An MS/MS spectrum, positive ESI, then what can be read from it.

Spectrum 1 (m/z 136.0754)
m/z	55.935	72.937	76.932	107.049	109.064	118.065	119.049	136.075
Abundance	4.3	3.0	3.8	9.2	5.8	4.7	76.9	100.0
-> The ion is C8H10NO+. Possibly formed in the source. Confidence 0.99. RT = 1.1 min.
Assigned peaks: 136.075: C8H10NO+ precursor; 119.049: C8H7O+ (loss of NH3); 118.065: C8H8N+ (loss of H2O); 109.064: C7H9O+ (loss of HCN); 107.049: C7H7O+ (loss of CH3N)

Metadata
Organism or sample type: Homo sapiens
Acquired on: Q Exactive
Clinical group: cystic fibrosis
Treatment: before Trikafta
Data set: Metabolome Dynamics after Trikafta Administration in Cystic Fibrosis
Keywords: Cystic fibrosis, TRIKAFTA
